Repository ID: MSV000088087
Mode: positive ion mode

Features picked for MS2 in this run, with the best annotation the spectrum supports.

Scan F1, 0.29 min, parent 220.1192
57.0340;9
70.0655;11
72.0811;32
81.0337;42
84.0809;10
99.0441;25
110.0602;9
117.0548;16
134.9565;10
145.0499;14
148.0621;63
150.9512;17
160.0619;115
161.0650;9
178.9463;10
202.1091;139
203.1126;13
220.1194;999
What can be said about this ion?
Composition C10H14N5O+; not identified further.
Peak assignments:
m/z 220.1194 precursor
m/z 202.1091 C10H12N5+ (H2O lost)
m/z 160.0619 C7H6N5+ (C3H8O lost)
m/z 148.0621 C6H6N5+ (C4H8O lost)
m/z 110.0602 C6H8NO+ (C4H6N4 lost)
m/z 84.0809 C5H10N+ (C5H4N4O lost)
m/z 81.0337 C5H5O+ (C5H9N5 lost)
m/z 72.0811 C4H10N+ (C6H4N4O lost)
m/z 70.0655 C4H8N+ (C6H6N4O lost)
m/z 57.0340 C3H5O+ (C7H9N5 lost)

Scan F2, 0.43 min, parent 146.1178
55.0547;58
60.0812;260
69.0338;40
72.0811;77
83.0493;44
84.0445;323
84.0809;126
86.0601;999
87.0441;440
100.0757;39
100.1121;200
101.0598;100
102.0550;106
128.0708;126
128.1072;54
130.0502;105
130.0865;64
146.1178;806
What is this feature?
Composition C7H16NO2+; not identified further.
Peak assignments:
m/z 146.1178 precursor
m/z 130.0865 C6H12NO2+ (CH4 lost)
m/z 128.1072 C7H14NO+ (H2O lost)
m/z 102.0550 C4H8NO2+ (C3H8 lost)
m/z 101.0598 C5H9O2+ (C2H7N lost)
m/z 100.1121 C6H14N+ (CH2O2 lost)
m/z 87.0441 C4H7O2+ (C3H9N lost)
m/z 86.0601 C4H8NO+ (C3H8O lost)
m/z 84.0809 C5H10N+ (C2H6O2 lost)
m/z 84.0445 C4H6NO+ (C3H10O lost)
m/z 83.0493 C5H7O+ (C2H9NO lost)
m/z 72.0811 C4H10N+ (C3H6O2 lost)
m/z 69.0338 C4H5O+ (C3H11NO lost)
m/z 60.0812 C3H10N+ (C4H6O2 lost)
m/z 55.0547 C4H7+ (C3H9NO2 lost)

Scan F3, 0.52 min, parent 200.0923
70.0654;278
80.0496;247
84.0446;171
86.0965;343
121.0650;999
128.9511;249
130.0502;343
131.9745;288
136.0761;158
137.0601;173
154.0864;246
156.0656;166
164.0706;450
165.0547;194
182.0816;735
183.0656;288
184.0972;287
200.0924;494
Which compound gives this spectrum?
Composition C9H14NO4+; not identified further.
Peak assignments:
m/z 200.0924 precursor
m/z 183.0656 C9H11O4+ (NH3 lost)
m/z 182.0816 C9H12NO3+ (H2O lost)
m/z 165.0547 C9H9O3+ (H2O + NH3 lost)
m/z 164.0706 C9H10NO2+ (2 H2O lost)
m/z 156.0656 C7H10NO3+ (C2H4O lost)
m/z 154.0864 C8H12NO2+ (CH2O2 lost)
m/z 137.0601 C8H9O2+ (CH5NO2 lost)
m/z 136.0761 C8H10NO+ (CH2O2 + H2O lost)
m/z 130.0502 C5H8NO3+ (C4H6O lost)
m/z 121.0650 C8H9O+ (CH5NO3 lost)
m/z 86.0965 C5H12N+ (C4H2O4 lost)
m/z 84.0446 C4H6NO+ (C5H8O3 lost)
m/z 80.0496 C5H6N+ (C4H8O4 lost)
m/z 70.0654 C4H8N+ (C5H6O4 lost)
